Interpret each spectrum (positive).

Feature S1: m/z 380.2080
60.081 <18> (C3H10N+), 71.085 <9> (C5H11+), 85.029 <96> (C4H5O2+), 108.090 <4>, 144.102 <5> (C7H14NO2+), 145.101 <45> (C11H13+), 191.107 <21> (C12H15O2+), 202.979 <7>, 221.049 <5>, 263.102 <11>, 264.278 <5>, 275.128 <100> (C16H19O4+)
Likely formula C20H29NO6 ([M+H]+, ion C20H30NO6+). Class: Fatty Acyls. (p = 0.95).
Chance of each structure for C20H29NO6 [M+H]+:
  CC(Cc1ccc(C(C)C(=O)O)cc1)C(=O)OC(CC(=O)[O-])C[N+](C)(C)C (in silico): 0.12
  CC(Cc1ccc(C(C)C(=O)OC(CC(=O)[O-])C[N+](C)(C)C)cc1)C(=O)O (in silico): 0.06
  other: 0.82

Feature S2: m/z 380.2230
72.937 <4>, 80.049 <3>, 89.115 <3>, 91.054 <51> (C7H7+), 96.081 <7> (C6H10N+), 105.070 <2> (C8H9+), 120.081 <7> (C8H10N+), 127.092 <3>, 134.096 <1>, 151.075 <5> (C9H11O2+), 165.147 <1>, 172.112 <1> (C12H14N+), 179.070 <1>, 180.121 <2>, 181.124 <2>, 193.087 <2>, 205.086 <3> (C12H13O3+), 217.123 <2>, 226.099 <2>, 242.134 <1>, 243.060 <3>, 243.138 <9> (C16H19O2+), 259.139 <3>, 273.148 <8> (C17H21O3+), 288.160 <5> (C17H22NO3+ loss of C7H8), 339.344 <2>, 362.211 <16> (C24H28NO2+ loss of H2O), 369.384 <1>, 380.222 <100> (precursor)
Formula C24H29NO3, ion [M+H]+. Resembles donepezil (COc1cc2c(cc1OC)C(=O)C(CC1CCN(Cc3ccccc3)CC1)C2) but not peak for peak; possibly an isomer. (Piperidines).

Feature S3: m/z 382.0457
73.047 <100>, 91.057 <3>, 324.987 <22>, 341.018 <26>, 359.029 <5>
Unknown.

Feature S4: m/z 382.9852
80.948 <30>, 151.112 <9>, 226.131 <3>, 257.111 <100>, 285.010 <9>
Unassigned.

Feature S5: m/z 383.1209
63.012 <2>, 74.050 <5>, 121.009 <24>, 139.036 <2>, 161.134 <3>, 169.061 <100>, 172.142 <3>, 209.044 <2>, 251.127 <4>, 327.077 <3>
Unassigned.

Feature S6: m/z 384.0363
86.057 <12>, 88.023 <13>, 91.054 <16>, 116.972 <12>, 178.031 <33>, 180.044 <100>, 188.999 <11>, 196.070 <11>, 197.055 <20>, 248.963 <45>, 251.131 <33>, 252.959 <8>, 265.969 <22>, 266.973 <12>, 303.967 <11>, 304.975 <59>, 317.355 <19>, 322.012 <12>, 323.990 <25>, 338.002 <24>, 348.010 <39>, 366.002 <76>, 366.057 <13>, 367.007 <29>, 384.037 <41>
Not annotated.

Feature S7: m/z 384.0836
59.060 <22> (C2H7N2+), 107.072 <17> (C7H9N+•), 132.089 <18>, 138.055 <100> (C7H8NO2+), 139.009 <58>, 152.070 <13> (C8H10NO2+), 188.151 <38>, 328.088 <18>
[M+H]+ of C16H15F2N3O4S: Pantoprazole, COc1ccnc(CS(=O)c2nc3cc(OC(F)F)ccc3[nH]2)c1OC. Class: Benzimidazoles. (p = 0.97).
Chance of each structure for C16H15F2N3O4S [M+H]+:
  Pantoprazole, COc1ccnc(CS(=O)c2nc3cc(OC(F)F)ccc3[nH]2)c1OC: 0.97
  other: 0.03

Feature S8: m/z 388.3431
58.065 <3>, 80.050 <3>, 91.055 <2>, 111.081 <2>, 132.103 <13> (C6H14NO2+), 133.085 <6>, 255.232 <100> (C16H31O2+), 283.262 <17> (C18H35O2+), 315.057 <2>, 347.037 <3>, 388.342 <4> (precursor)
Ion formula probably C22H46NO4+. (p = 0.74).

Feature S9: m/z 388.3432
89.060 <3>, 269.248 <100> (C17H33O2+), 378.439 <3>
Composition C22H46NO4+; not identified further. (p = 0.97).

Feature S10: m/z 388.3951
57.069 <10> (C4H9+), 58.065 <6> (C3H8N+), 78.033 <5> (C5H4N+), 91.054 <39> (C7H7+), 93.070 <3> (C7H9+), 111.066 <4>, 117.058 <8>, 119.086 <3> (C9H11+), 182.191 <5>, 183.065 <5>, 189.097 <7>, 260.890 <3>, 296.332 <49> (C20H42N+ loss of C7H8), 370.310 <5>, 388.393 <100> (precursor)
[M]+ of C27H50N: N-Benzyldimethylstearyl ammonium, CCCCCCCCCCCCCCCCCC[N+](C)(C)Cc1ccccc1, or an isomer much like it. Class: Benzene and substituted derivatives. (p = 0.91).
Chance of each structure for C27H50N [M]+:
  N-Benzyldimethylstearyl ammonium, CCCCCCCCCCCCCCCCCC[N+](C)(C)Cc1ccccc1: 0.91
  other: 0.09

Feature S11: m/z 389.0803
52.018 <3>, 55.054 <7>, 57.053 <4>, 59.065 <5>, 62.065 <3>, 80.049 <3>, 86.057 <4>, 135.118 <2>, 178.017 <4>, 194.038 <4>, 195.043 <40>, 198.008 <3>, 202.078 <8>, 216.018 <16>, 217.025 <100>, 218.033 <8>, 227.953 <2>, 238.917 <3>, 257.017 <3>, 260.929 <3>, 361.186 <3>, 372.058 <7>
No annotation.

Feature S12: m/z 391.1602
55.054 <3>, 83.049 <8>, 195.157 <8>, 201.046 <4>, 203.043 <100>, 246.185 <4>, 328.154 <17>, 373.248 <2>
Unassigned.

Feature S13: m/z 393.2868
50.015 <12> (C4H2+•), 53.038 <5> (C4H5+), 59.060 <100> (C2H7N2+), 61.007 <5>, 63.023 <5> (C5H3+), 65.039 <15> (C5H5+), 72.044 <4> (C3H6NO+), 77.038 <14> (C6H5+), 79.055 <16> (C6H7+), 83.049 <7> (C5H7O+), 85.066 <5>, 89.060 <5>, 91.054 <10> (C7H7+), 92.057 <8>, 99.044 <5> (C5H7O2+), 103.055 <6> (C8H7+), 115.054 <7> (C9H7+), 118.078 <5>, 119.060 <5> (C7H7N2+), 119.085 <72> (C9H11+), 121.101 <11> (C9H13+), 122.096 <10> (C8H12N+), 131.073 <14> (C9H9N+•), 136.120 <6>, 157.100 <8> (C12H13+), 163.111 <5> (C11H15O+), 166.117 <5>, 173.084 <8>, 174.090 <10> (C9H10N4+•), 179.128 <10>, 181.099 <5>, 221.141 <7>, 324.191 <13>, 326.380 <6>, 347.165 <5>, 376.259 <9> (C21H34N3O3+ loss of NH3)
Formula only (level 4): C21H36N4O3, [M+H]+.

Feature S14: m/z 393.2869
55.029 <4>, 57.070 <8> (C4H9+), 59.060 <3>, 69.070 <10> (C5H9+), 77.038 <3>, 81.070 <10> (C6H9+), 93.058 <5>, 105.070 <6> (C8H9+), 119.086 <10> (C9H11+), 122.096 <8> (C8H12N+), 133.064 <6> (C9H9O+), 135.080 <38> (C9H11O+), 142.086 <3>, 144.058 <3>, 145.101 <2>, 166.041 <7>, 208.120 <7>, 210.129 <14>, 301.978 <3>, 351.234 <7>, 376.258 <100> (C21H34N3O3+ loss of NH3), 393.284 <12> (precursor)
Formula only (level 4): C21H36N4O3, [M+H]+.

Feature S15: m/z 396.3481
81.070 <40> (C6H9+), 83.085 <56> (C6H11+), 93.070 <46> (C7H9+), 95.085 <65> (C7H11+), 96.089 <49>, 109.101 <13> (C8H13+), 123.117 <12> (C9H15+), 124.045 <30>, 148.112 <18> (C10H14N+), 172.099 <27>, 307.263 <100> (C20H35O2+ loss of C4H11NO), 361.286 <37>, 378.053 <9>
Composition C24H46NO3+; not identified further. (p = 0.93).

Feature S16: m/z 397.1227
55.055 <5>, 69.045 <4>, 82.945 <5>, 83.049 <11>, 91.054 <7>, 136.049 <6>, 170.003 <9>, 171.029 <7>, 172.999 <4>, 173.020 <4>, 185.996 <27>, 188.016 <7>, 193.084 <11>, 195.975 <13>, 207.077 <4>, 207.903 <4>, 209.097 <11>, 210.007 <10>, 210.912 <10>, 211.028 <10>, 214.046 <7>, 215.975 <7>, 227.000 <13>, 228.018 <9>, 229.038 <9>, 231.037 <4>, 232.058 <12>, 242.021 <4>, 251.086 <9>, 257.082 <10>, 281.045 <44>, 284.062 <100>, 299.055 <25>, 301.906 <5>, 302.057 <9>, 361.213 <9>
No confident match or formula.

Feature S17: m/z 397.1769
91.055 <2> (C7H7+), 118.065 <16> (C8H8N+), 146.096 <5> (C10H12N+), 164.070 <13> (C9H10NO2+), 164.920 <3>, 190.086 <82> (C11H12NO2+), 213.102 <3>, 235.108 <4> (C12H15N2O3+), 337.161 <5>, 351.170 <100> (C21H23N2O3+ loss of CH2O2), 397.173 <2> (precursor)
Formula C22H24N2O5, ion [M+H]+. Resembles Benazeprilat (O=C(O)CN1C(=O)C(NC(CCc2ccccc2)C(=O)O)CCc2ccccc21) but not peak for peak; possibly an isomer. (Organic acids and derivatives > Carboxylic acids and derivatives).

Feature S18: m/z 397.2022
59.060 <5>, 69.033 <3>, 77.039 <3>, 78.047 <4>, 79.055 <4>, 84.088 <2>, 91.054 <9> (C7H7+), 104.062 <3>, 109.102 <3>, 115.054 <6> (C9H7+), 119.086 <100> (C9H11+), 127.112 <5> (C8H15O+), 131.085 <5> (C10H11+), 132.989 <3>, 133.065 <8> (C9H9O+), 166.041 <2>, 172.994 <4>, 227.179 <3>
Composition C24H29O5+; not identified further. (p = 0.96).
Chance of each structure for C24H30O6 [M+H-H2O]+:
  Dimethyldibenzylidene sorbitol, Cc1ccc(C2OC3COC(c4ccc(C)c(C)c4)OC3C(C(O)CO)O2)cc1C: 0.21
  Cc1ccc(C)c(C2OC3COC(c4cc(C)ccc4C)OC3C(C(O)CO)O2)c1: 0.07
  other: 0.72
